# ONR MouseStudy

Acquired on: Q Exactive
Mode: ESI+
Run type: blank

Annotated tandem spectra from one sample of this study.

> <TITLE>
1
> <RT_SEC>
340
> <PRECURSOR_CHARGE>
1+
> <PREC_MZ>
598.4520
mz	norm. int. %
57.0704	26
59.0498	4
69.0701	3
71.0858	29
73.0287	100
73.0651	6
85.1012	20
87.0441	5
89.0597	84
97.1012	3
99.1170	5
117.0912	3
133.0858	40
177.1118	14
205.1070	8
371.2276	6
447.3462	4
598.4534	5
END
Likely formula C30H60O10 ([M+NH4]+, ion C30H64NO10+). (p = 0.99).
Ranked candidates for C30H60O10 [M+NH4]+: CCCCCCCCCCCCCOCCOCCOCCOCCOCCOCCOCCOCCOC=O (in silico) (0.18) | CCCCCCCCCCCCCOCCOCCOCCOCCOCCOCCOCCOCCC(=O)O (0.04) | something else (0.78)

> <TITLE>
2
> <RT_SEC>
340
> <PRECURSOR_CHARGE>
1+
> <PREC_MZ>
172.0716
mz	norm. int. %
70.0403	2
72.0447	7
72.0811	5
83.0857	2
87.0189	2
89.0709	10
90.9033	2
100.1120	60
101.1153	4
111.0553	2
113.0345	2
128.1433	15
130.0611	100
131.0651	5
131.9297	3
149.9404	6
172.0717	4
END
Likely formula C6H9N3O3 ([M+H]+, ion C6H10N3O3+). (p = 0.92).
Ranked candidates for C6H9N3O3 [M+H]+: 1-[2-(nitromethylidene)imidazolidin-1-yl]ethanone, CC(=O)N1CCNC1=C[N+](=O)[O-] (0.11) | something else (0.89)

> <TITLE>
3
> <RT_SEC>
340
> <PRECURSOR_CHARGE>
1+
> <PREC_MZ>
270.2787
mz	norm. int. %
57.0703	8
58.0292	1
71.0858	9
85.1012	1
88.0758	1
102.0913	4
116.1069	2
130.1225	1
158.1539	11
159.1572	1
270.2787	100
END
Likely formula C17H35NO ([M+H]+, ion C17H36NO+). (p = 0.95).
Ranked candidates for C17H35NO [M+H]+: N,N-bis(2-ethylhexyl)formamide, CCCCC(CC)CN(C=O)CC(CC)CCCC (0.28) | N,N-dioctylformamide, CCCCCCCCN(C=O)CCCCCCCC (0.06) | N-octylnonanamide, CCCCCCCCNC(=O)CCCCCCCC (0.04) | something else (0.62)

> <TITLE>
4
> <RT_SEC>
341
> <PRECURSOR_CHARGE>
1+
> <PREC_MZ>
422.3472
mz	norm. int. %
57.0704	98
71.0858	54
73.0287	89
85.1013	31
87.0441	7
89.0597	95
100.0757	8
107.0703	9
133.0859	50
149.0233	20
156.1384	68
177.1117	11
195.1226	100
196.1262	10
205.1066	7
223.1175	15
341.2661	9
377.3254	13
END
The ion is C22H48NO6+. (p = 0.96)

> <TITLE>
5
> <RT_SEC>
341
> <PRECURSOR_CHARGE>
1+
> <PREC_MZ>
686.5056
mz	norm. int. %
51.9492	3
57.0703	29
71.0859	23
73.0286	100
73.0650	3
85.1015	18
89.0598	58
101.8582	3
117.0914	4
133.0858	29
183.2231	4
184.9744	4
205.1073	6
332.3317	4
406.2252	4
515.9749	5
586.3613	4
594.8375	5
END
Likely formula C34H68O12 ([M+NH4]+, ion C34H72NO12+). Class: Carboxylic acids and derivatives. (p = 0.97).
Ranked candidates for C34H68O12 [M+NH4]+: CCCCCCCCCCCCCOCCOCCOCCOCCOCCOCCOCCOCCOCCOCCC(=O)O (0.17) | CCCCCCCCCCCCCOCCOCCOCCOCCOCCOCCOCCOCCOCCOCCOC=O (in silico) (0.12) | something else (0.71)

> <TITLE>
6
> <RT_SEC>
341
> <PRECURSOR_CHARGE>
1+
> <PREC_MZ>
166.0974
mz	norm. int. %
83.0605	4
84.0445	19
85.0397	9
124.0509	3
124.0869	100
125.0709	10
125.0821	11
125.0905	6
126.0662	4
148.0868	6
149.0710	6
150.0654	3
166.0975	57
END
Likely formula C8H11N3O ([M+H]+, ion C8H12N3O+). (p = 0.87).
Ranked candidates for C8H11N3O [M+H]+: N-(2,5-dimethylpyrimidin-4-yl)acetamide, CC(=O)Nc1nc(C)ncc1C (in silico) (0.09) | CC(=O)Nc1cnc(C)nc1C (in silico) (0.04) | CC(=O)Nc1nc(C)cnc1C (in silico) (0.04) | something else (0.83)

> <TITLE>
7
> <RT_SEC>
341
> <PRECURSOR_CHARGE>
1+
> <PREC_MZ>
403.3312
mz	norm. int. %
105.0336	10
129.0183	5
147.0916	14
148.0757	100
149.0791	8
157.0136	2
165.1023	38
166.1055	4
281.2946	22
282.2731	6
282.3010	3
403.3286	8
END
Likely formula C25H42N2O2 ([M+H]+, ion C25H43N2O2+). Class: Benzene and substituted derivatives. (p = 0.99)

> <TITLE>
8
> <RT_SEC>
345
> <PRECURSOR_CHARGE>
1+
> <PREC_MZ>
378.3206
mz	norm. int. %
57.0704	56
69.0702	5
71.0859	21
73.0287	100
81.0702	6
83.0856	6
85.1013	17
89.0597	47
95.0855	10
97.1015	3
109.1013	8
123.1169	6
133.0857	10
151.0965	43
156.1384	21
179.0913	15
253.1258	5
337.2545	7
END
The ion is C20H44NO5+. (p = 0.99)

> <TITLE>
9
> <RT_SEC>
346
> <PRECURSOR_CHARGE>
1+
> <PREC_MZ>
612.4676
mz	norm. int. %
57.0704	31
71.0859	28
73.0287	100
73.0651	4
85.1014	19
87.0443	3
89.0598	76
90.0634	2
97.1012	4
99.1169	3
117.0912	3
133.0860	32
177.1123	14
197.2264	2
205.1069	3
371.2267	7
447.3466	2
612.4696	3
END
Likely formula C31H62O10 ([M+NH4]+, ion C31H66NO10+). (p = 0.97)

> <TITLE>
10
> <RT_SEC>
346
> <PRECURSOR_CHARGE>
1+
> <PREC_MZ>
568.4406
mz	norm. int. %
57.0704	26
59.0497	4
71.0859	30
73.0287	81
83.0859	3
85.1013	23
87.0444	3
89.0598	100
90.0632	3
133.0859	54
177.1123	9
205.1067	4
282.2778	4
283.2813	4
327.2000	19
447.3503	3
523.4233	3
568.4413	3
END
Likely formula C29H58O9 ([M+NH4]+, ion C29H62NO9+). (p = 0.97)

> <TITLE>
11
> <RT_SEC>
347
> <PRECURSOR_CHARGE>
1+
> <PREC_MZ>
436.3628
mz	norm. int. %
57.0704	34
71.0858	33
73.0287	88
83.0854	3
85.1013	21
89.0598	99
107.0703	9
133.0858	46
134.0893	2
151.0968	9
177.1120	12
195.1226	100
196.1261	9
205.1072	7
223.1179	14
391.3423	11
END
Likely formula C23H46O6 ([M+NH4]+, ion C23H50NO6+). (p = 0.90).
Ranked candidates for C23H46O6 [M+NH4]+: CCCCCCCCCCCCCCOCCOCCOCCOCCOC=O (in silico) (0.21) | something else (0.79)

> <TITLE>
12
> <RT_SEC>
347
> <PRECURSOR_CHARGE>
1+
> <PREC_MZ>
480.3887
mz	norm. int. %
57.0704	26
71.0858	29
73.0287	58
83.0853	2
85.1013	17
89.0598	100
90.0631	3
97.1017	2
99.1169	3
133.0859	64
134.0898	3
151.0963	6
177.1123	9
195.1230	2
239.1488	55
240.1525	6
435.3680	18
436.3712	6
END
Likely formula C25H50O7 ([M+NH4]+, ion C25H54NO7+). (p = 0.93).
Ranked candidates for C25H50O7 [M+NH4]+: CCCCCCCCCCCCCCOCCOCCOCCOCCOCCOC=O (in silico) (0.11) | CCCCCCCCCCCCCOCCOCCOCCOCCOCCOC(C)=O (0.05) | something else (0.84)

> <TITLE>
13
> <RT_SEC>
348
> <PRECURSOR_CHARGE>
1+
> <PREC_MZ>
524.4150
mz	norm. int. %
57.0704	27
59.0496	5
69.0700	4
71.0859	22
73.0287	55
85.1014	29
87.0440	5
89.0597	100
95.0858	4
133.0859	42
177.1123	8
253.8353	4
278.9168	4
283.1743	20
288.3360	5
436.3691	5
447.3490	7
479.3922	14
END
Likely formula C27H54O8 ([M+NH4]+, ion C27H58NO8+). (p = 0.95).
Ranked candidates for C27H54O8 [M+NH4]+: CCCCCCCCCCCCCCOCCOCCOCCOCCOCCOCCOC=O (in silico) (0.14) | something else (0.86)

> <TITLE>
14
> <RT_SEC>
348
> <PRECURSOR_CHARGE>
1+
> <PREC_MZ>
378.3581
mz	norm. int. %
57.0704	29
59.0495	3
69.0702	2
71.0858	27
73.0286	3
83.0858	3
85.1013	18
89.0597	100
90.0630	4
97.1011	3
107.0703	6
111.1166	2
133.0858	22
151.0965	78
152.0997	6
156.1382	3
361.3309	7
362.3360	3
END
Likely formula C21H44O4 ([M+NH4]+, ion C21H48NO4+). (p = 0.99).
Ranked candidates for C21H44O4 [M+NH4]+: 2-[2-(2-pentadecoxyethoxy)ethoxy]ethanol, CCCCCCCCCCCCCCCOCCOCCOCCO (0.30) | something else (0.70)

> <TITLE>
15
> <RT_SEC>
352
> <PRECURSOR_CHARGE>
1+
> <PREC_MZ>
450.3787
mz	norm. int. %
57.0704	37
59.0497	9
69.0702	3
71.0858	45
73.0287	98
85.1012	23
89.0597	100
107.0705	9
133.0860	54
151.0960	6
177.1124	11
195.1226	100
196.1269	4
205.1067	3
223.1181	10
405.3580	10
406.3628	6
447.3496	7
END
Likely formula C24H48O6 ([M+NH4]+, ion C24H52NO6+). (p = 0.98).
Ranked candidates for C24H48O6 [M+NH4]+: CCCCCCCCCCCCCCCOCCOCCOCCOCCOC=O (in silico) (0.20) | something else (0.80)

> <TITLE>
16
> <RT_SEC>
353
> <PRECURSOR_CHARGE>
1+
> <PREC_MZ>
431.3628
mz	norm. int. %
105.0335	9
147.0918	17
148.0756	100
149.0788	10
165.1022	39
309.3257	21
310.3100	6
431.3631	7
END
Likely formula C27H46N2O2 ([M+H]+, ion C27H47N2O2+). Class: Benzene and substituted derivatives. (p = 1.00)

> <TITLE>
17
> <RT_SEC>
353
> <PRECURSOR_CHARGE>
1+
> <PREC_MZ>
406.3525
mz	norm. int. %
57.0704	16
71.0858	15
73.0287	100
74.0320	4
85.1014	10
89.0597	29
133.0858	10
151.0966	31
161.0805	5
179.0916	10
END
Likely formula C22H44O5 ([M+NH4]+, ion C22H48NO5+). (p = 0.92).
Ranked candidates for C22H44O5 [M+NH4]+: CCCCCCCCCCCCCCCOCCOCCOCCOC=O (in silico) (0.16) | something else (0.84)

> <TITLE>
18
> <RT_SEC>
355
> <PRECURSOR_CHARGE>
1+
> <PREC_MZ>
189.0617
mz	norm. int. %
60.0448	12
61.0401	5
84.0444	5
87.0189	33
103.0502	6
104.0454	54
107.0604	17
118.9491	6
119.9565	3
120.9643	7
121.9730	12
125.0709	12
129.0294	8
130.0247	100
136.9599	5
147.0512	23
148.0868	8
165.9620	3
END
Likely formula C5H8N4O4 ([M+H]+, ion C5H9N4O4+). (p = 0.97)

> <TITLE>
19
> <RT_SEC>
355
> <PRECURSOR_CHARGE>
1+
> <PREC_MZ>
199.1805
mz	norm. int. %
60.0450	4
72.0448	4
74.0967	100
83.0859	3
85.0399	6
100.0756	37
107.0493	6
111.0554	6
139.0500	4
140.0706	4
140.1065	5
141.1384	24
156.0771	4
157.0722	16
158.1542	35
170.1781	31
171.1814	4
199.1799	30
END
The ion is C11H23N2O+. (p = 0.98)

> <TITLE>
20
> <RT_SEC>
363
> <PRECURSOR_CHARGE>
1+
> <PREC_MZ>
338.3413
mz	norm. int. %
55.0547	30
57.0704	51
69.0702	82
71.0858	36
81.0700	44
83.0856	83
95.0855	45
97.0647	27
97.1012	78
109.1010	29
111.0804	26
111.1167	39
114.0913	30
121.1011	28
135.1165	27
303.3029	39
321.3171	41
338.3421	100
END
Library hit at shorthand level: FA 22:1 amide | C22H43NO | [M+H]+.

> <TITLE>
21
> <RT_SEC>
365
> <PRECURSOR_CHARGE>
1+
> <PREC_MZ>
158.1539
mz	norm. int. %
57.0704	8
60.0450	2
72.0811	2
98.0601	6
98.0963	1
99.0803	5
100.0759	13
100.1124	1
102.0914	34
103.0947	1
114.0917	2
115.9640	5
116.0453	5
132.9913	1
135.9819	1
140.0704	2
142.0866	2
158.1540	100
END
Likely formula C9H19NO ([M+H]+, ion C9H20NO+). (p = 0.91)

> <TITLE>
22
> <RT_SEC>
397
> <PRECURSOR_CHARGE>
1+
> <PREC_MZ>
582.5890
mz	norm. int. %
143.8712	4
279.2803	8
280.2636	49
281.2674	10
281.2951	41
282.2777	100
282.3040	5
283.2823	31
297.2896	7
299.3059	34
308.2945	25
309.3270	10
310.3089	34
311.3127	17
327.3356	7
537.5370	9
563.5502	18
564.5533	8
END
Unknown.

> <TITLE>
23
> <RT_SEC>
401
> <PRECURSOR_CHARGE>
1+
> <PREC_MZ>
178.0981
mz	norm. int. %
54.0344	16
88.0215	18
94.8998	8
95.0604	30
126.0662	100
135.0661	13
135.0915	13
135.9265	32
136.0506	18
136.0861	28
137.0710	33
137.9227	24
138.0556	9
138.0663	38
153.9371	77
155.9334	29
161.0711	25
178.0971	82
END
The ion is C9H12N3O+. (p = 0.92)

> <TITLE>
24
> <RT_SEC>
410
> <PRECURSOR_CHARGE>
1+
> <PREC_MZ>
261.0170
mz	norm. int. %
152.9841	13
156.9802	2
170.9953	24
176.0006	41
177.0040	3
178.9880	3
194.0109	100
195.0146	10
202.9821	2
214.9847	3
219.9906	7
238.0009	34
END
No annotation.

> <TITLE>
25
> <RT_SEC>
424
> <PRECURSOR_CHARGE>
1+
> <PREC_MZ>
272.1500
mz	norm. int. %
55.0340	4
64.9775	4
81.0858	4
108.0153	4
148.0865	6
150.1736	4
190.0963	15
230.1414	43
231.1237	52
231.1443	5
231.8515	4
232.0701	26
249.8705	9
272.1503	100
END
No annotation.

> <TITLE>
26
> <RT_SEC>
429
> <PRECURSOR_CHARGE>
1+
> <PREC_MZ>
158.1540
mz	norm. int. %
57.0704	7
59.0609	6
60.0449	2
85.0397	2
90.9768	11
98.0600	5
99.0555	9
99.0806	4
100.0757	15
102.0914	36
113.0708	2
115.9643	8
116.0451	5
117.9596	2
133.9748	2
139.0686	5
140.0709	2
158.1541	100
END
Likely formula C9H19NO ([M+H]+, ion C9H20NO+). (p = 0.91)

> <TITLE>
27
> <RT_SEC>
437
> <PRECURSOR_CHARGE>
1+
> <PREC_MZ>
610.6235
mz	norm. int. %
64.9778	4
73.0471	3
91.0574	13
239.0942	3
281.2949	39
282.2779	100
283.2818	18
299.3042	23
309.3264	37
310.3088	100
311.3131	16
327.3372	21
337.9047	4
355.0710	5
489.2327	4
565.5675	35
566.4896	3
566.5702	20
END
The ion is C38H80N3O2+. This ion alone may not settle the call. (p = 0.92)

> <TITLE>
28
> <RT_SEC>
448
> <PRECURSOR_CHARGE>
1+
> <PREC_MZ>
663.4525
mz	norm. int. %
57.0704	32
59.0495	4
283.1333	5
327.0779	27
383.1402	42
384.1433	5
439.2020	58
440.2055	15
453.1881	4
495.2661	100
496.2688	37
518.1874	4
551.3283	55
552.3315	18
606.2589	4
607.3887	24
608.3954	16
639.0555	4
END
[M+H]+, C42H63O4P, CC(C)(C)c1ccc(OP(=O)(Oc2ccc(C(C)(C)C)cc2C(C)(C)C)Oc2ccc(C(C)(C)C)cc2C(C)(C)C)c(C(C)(C)C)c1, Tris(2,4-di-tert-butylphenyl)phosphate [level 2]

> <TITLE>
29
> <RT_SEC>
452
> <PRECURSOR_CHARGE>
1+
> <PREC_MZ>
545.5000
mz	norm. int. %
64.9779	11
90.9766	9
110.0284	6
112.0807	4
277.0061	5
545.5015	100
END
Unknown.
